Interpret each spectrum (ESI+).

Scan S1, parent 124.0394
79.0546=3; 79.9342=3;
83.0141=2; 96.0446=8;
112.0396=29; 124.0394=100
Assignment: Likely formula C6H5NO2 ([M+H]+, ion C6H6NO2+). Class: Pyridines and derivatives. Estimated probability 0.92. Retention time: 17.9 min.
Ranked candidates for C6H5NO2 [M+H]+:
  4H-pyrano[3,4-d][1,2]oxazole, C1=Cc2oncc2CO1: 0.12
  4H-pyrano[3,2-d][1,2]oxazole, C1=COc2oncc2C1: 0.09
  1-oxidoazepin-1-ium-4-one, O=c1ccc[n+]([O-])cc1: 0.08
  something else: 0.71
Fragment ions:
  124.0394 C6H6NO2+ precursor
  96.0446 C5H6NO+ (CO lost)
  83.0141 C4H3O2+ (C2H3N lost)

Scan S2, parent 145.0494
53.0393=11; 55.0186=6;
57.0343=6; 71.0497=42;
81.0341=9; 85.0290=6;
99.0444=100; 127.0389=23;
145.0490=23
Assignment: Composition C6H9O4+; not identified further. Estimated probability 1.00. Retention time: 17.5 min.
Fragment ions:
  145.0490 C6H9O4+ precursor
  127.0389 C6H7O3+ (H2O lost)
  99.0444 C5H7O2+ (CH2O2 lost)
  85.0290 C4H5O2+ (C2H4O2 lost)
  81.0341 C5H5O+ (CH2O2 + H2O lost)
  71.0497 C4H7O+ (C2H2O3 lost)
  57.0343 C3H5O+ (C3H4O3 lost)
  55.0186 C3H3O+ (C3H6O3 lost)
  53.0393 C4H5+ (C2H4O4 lost)

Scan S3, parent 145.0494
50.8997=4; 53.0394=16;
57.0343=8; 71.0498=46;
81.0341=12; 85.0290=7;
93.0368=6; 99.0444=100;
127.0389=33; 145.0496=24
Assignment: Composition C6H9O4+; not identified further. Estimated probability 1.00. Retention time: 17.6 min.
Fragment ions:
  145.0496 C6H9O4+ precursor
  127.0389 C6H7O3+ (H2O lost)
  99.0444 C5H7O2+ (CH2O2 lost)
  85.0290 C4H5O2+ (C2H4O2 lost)
  81.0341 C5H5O+ (CH2O2 + H2O lost)
  71.0498 C4H7O+ (C2H2O3 lost)
  57.0343 C3H5O+ (C3H4O3 lost)
  53.0394 C4H5+ (C2H4O4 lost)

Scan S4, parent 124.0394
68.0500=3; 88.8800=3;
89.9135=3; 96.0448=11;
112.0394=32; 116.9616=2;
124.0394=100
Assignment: Composition C6H6NO2+; not identified further. Estimated probability 0.98. Retention time: 17.8 min.
Ranked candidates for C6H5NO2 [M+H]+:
  5-hydroxypyridine-2-carbaldehyde, O=Cc1ccc(O)cn1: 0.05
  3-hydroxypyridine-2-carbaldehyde, O=Cc1ncccc1O: 0.04
  4-oxo-1H-pyridine-2-carbaldehyde, O=Cc1cc(=O)cc[nH]1: 0.04
  [1,3]dioxolo[4,5-b]pyridine, c1cnc2c(c1)OCO2: 0.04
  something else: 0.83
Fragment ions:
  124.0394 C6H6NO2+ precursor
  96.0448 C5H6NO+ (CO lost)
  68.0500 C4H6N+ (C2O2 lost)

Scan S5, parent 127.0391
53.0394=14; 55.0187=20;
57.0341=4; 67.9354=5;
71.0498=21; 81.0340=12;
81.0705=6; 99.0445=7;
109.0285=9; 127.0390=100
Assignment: Composition C6H7O3+; not identified further. Class: Pyrans. Estimated probability 1.00. Retention time: 17.6 min.
Fragment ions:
  127.0390 C6H7O3+ precursor
  109.0285 C6H5O2+ (H2O lost)
  99.0445 C5H7O2+ (CO lost)
  81.0340 C5H5O+ (CH2O2 lost)
  71.0498 C4H7O+ (C2O2 lost)
  57.0341 C3H5O+ (C3H2O2 lost)
  55.0187 C3H3O+ (C3H4O2 lost)
  53.0394 C4H5+ (C2H2O3 lost)

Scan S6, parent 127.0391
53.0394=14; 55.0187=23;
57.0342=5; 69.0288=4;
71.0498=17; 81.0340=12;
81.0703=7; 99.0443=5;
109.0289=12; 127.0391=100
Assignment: Composition C6H7O3+; not identified further. Class: Pyrans. Estimated probability 1.00. Retention time: 18.0 min.
Fragment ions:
  127.0391 C6H7O3+ precursor
  109.0289 C6H5O2+ (H2O lost)
  99.0443 C5H7O2+ (CO lost)
  81.0340 C5H5O+ (CH2O2 lost)
  71.0498 C4H7O+ (C2O2 lost)
  57.0342 C3H5O+ (C3H2O2 lost)
  55.0187 C3H3O+ (C3H4O2 lost)
  53.0394 C4H5+ (C2H2O3 lost)

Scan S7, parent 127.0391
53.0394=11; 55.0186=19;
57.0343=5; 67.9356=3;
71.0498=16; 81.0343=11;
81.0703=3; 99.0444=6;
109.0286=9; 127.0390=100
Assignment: Composition C6H7O3+; not identified further. Class: Pyrans. Estimated probability 1.00. Retention time: 17.9 min.
Fragment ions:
  127.0390 C6H7O3+ precursor
  109.0286 C6H5O2+ (H2O lost)
  99.0444 C5H7O2+ (CO lost)
  81.0343 C5H5O+ (CH2O2 lost)
  71.0498 C4H7O+ (C2O2 lost)
  57.0343 C3H5O+ (C3H2O2 lost)
  55.0186 C3H3O+ (C3H4O2 lost)
  53.0394 C4H5+ (C2H2O3 lost)

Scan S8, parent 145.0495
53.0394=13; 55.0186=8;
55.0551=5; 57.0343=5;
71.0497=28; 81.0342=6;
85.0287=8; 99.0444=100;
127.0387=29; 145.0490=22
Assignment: Composition C6H9O4+; not identified further. Estimated probability 1.00. Retention time: 17.7 min.
Fragment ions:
  145.0490 C6H9O4+ precursor
  127.0387 C6H7O3+ (H2O lost)
  99.0444 C5H7O2+ (CH2O2 lost)
  85.0287 C4H5O2+ (C2H4O2 lost)
  81.0342 C5H5O+ (CH2O2 + H2O lost)
  71.0497 C4H7O+ (C2H2O3 lost)
  57.0343 C3H5O+ (C3H4O3 lost)
  55.0551 C4H7+ (C2H2O4 lost)
  55.0186 C3H3O+ (C3H6O3 lost)
  53.0394 C4H5+ (C2H4O4 lost)

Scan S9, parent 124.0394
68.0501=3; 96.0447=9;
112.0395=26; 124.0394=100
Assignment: Composition C6H6NO2+; not identified further. Estimated probability 0.98. Retention time: 17.7 min.
Ranked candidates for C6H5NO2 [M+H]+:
  5-hydroxypyridine-2-carbaldehyde, O=Cc1ccc(O)cn1: 0.05
  3-hydroxypyridine-2-carbaldehyde, O=Cc1ncccc1O: 0.04
  4-oxo-1H-pyridine-2-carbaldehyde, O=Cc1cc(=O)cc[nH]1: 0.04
  [1,3]dioxolo[4,5-b]pyridine, c1cnc2c(c1)OCO2: 0.04
  something else: 0.83
Fragment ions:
  124.0394 C6H6NO2+ precursor
  96.0447 C5H6NO+ (CO lost)
  68.0501 C4H6N+ (C2O2 lost)

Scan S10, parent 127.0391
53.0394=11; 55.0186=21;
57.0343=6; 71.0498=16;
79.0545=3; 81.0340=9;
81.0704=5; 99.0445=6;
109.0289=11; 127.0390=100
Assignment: Composition C6H7O3+; not identified further. Class: Pyrans. Estimated probability 1.00. Retention time: 17.4 min.
Fragment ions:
  127.0390 C6H7O3+ precursor
  109.0289 C6H5O2+ (H2O lost)
  99.0445 C5H7O2+ (CO lost)
  81.0340 C5H5O+ (CH2O2 lost)
  71.0498 C4H7O+ (C2O2 lost)
  57.0343 C3H5O+ (C3H2O2 lost)
  55.0186 C3H3O+ (C3H4O2 lost)
  53.0394 C4H5+ (C2H2O3 lost)

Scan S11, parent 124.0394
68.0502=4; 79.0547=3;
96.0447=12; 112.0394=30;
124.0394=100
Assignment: Composition C6H6NO2+; not identified further. Estimated probability 0.98. Retention time: 17.4 min.
Ranked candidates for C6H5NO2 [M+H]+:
  5-hydroxypyridine-2-carbaldehyde, O=Cc1ccc(O)cn1: 0.05
  3-hydroxypyridine-2-carbaldehyde, O=Cc1ncccc1O: 0.04
  4-oxo-1H-pyridine-2-carbaldehyde, O=Cc1cc(=O)cc[nH]1: 0.04
  [1,3]dioxolo[4,5-b]pyridine, c1cnc2c(c1)OCO2: 0.04
  something else: 0.83
Fragment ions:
  124.0394 C6H6NO2+ precursor
  96.0447 C5H6NO+ (CO lost)
  68.0502 C4H6N+ (C2O2 lost)

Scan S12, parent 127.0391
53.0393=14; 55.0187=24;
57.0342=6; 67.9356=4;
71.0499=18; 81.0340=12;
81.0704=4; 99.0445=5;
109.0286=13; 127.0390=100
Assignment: Composition C6H7O3+; not identified further. Class: Pyrans. Estimated probability 1.00. Retention time: 17.5 min.
Fragment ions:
  127.0390 C6H7O3+ precursor
  109.0286 C6H5O2+ (H2O lost)
  99.0445 C5H7O2+ (CO lost)
  81.0340 C5H5O+ (CH2O2 lost)
  71.0499 C4H7O+ (C2O2 lost)
  57.0342 C3H5O+ (C3H2O2 lost)
  55.0187 C3H3O+ (C3H4O2 lost)
  53.0393 C4H5+ (C2H2O3 lost)

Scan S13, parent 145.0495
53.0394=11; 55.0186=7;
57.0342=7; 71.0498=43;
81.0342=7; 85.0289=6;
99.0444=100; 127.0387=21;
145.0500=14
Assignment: Composition C6H9O4+; not identified further. Estimated probability 1.00. Retention time: 17.8 min.
Fragment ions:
  145.0500 C6H9O4+ precursor
  127.0387 C6H7O3+ (H2O lost)
  99.0444 C5H7O2+ (CH2O2 lost)
  85.0289 C4H5O2+ (C2H4O2 lost)
  81.0342 C5H5O+ (CH2O2 + H2O lost)
  71.0498 C4H7O+ (C2H2O3 lost)
  57.0342 C3H5O+ (C3H4O3 lost)
  55.0186 C3H3O+ (C3H6O3 lost)
  53.0394 C4H5+ (C2H4O4 lost)

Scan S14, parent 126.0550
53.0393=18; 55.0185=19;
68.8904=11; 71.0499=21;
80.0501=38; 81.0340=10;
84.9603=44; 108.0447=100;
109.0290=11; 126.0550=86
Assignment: Likely formula C6H7NO2 ([M+H]+, ion C6H8NO2+). Estimated probability 0.97. Retention time: 17.6 min.
Ranked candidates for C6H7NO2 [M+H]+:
  4-Aminocatechol, Nc1ccc(O)c(O)c1: 0.18
  4-aminobenzene-1,3-diol, Nc1ccc(O)cc1O: 0.09
  3-iminocyclohexane-1,2-dione, N=C1CCCC(=O)C1=O: 0.05
  2-aminobenzene-1,3-diol, Nc1c(O)cccc1O: 0.05
  aminohydroquinone, Nc1cc(O)ccc1O: 0.04
  something else: 0.59
Fragment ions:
  126.0550 C6H8NO2+ precursor
  109.0290 C6H5O2+ (NH3 lost)
  108.0447 C6H6NO+ (H2O lost)
  81.0340 C5H5O+ (CH3NO lost)
  80.0501 C5H6N+ (CH2O2 lost)
  71.0499 C4H7O+ (C2HNO lost)
  55.0185 C3H3O+ (C3H5NO lost)
  53.0393 C4H5+ (C2H3NO2 lost)

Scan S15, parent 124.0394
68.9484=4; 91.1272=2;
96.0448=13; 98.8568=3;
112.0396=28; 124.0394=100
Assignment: Composition C6H6NO2+; not identified further. Estimated probability 0.98. Retention time: 17.6 min.
Ranked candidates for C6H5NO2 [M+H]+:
  5-hydroxypyridine-2-carbaldehyde, O=Cc1ccc(O)cn1: 0.05
  3-hydroxypyridine-2-carbaldehyde, O=Cc1ncccc1O: 0.04
  4-oxo-1H-pyridine-2-carbaldehyde, O=Cc1cc(=O)cc[nH]1: 0.04
  [1,3]dioxolo[4,5-b]pyridine, c1cnc2c(c1)OCO2: 0.04
  something else: 0.83
Fragment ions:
  124.0394 C6H6NO2+ precursor
  96.0448 C5H6NO+ (CO lost)

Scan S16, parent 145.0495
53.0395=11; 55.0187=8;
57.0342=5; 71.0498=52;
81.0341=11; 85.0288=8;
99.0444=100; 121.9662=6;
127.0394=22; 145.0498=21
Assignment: Composition C6H9O4+; not identified further. Estimated probability 1.00. Retention time: 17.7 min.
Fragment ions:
  145.0498 C6H9O4+ precursor
  127.0394 C6H7O3+ (H2O lost)
  99.0444 C5H7O2+ (CH2O2 lost)
  85.0288 C4H5O2+ (C2H4O2 lost)
  81.0341 C5H5O+ (CH2O2 + H2O lost)
  71.0498 C4H7O+ (C2H2O3 lost)
  57.0342 C3H5O+ (C3H4O3 lost)
  55.0187 C3H3O+ (C3H6O3 lost)
  53.0395 C4H5+ (C2H4O4 lost)

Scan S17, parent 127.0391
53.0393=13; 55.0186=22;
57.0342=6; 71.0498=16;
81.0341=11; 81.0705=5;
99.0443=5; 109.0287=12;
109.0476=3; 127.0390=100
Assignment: Composition C6H7O3+; not identified further. Class: Pyrans. Estimated probability 1.00. Retention time: 17.8 min.
Fragment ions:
  127.0390 C6H7O3+ precursor
  109.0287 C6H5O2+ (H2O lost)
  99.0443 C5H7O2+ (CO lost)
  81.0341 C5H5O+ (CH2O2 lost)
  71.0498 C4H7O+ (C2O2 lost)
  57.0342 C3H5O+ (C3H2O2 lost)
  55.0186 C3H3O+ (C3H4O2 lost)
  53.0393 C4H5+ (C2H2O3 lost)

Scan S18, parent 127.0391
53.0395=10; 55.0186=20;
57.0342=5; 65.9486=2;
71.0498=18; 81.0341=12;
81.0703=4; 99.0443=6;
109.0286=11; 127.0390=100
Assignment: Composition C6H7O3+; not identified further. Class: Pyrans. Estimated probability 1.00. Retention time: 17.7 min.
Fragment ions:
  127.0390 C6H7O3+ precursor
  109.0286 C6H5O2+ (H2O lost)
  99.0443 C5H7O2+ (CO lost)
  81.0341 C5H5O+ (CH2O2 lost)
  71.0498 C4H7O+ (C2O2 lost)
  57.0342 C3H5O+ (C3H2O2 lost)
  55.0186 C3H3O+ (C3H4O2 lost)
  53.0395 C4H5+ (C2H2O3 lost)

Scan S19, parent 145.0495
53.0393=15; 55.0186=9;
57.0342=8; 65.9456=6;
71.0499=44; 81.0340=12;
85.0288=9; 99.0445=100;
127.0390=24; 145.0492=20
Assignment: Composition C6H9O4+; not identified further. Estimated probability 1.00. Retention time: 17.9 min.
Fragment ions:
  145.0492 C6H9O4+ precursor
  127.0390 C6H7O3+ (H2O lost)
  99.0445 C5H7O2+ (CH2O2 lost)
  85.0288 C4H5O2+ (C2H4O2 lost)
  81.0340 C5H5O+ (CH2O2 + H2O lost)
  71.0499 C4H7O+ (C2H2O3 lost)
  57.0342 C3H5O+ (C3H4O3 lost)
  55.0186 C3H3O+ (C3H6O3 lost)
  53.0393 C4H5+ (C2H4O4 lost)

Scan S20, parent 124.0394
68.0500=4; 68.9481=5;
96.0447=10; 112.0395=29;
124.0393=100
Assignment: Composition C6H6NO2+; not identified further. Estimated probability 0.98. Retention time: 17.5 min.
Ranked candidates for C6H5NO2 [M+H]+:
  5-hydroxypyridine-2-carbaldehyde, O=Cc1ccc(O)cn1: 0.05
  3-hydroxypyridine-2-carbaldehyde, O=Cc1ncccc1O: 0.04
  4-oxo-1H-pyridine-2-carbaldehyde, O=Cc1cc(=O)cc[nH]1: 0.04
  [1,3]dioxolo[4,5-b]pyridine, c1cnc2c(c1)OCO2: 0.04
  something else: 0.83
Fragment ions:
  124.0393 C6H6NO2+ precursor
  96.0447 C5H6NO+ (CO lost)
  68.0500 C4H6N+ (C2O2 lost)

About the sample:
Species: Mus musculus
Mass spectrometer: Q Exactive
Preparation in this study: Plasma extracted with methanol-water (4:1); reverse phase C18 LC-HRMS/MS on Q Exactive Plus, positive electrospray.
This injection: material: blood plasma; treatment: prebiotic; method: C18 positive, Q Exactive Plus; health: healthy; extract: methanol-water (4:1); strain: C57Bl/6j
Data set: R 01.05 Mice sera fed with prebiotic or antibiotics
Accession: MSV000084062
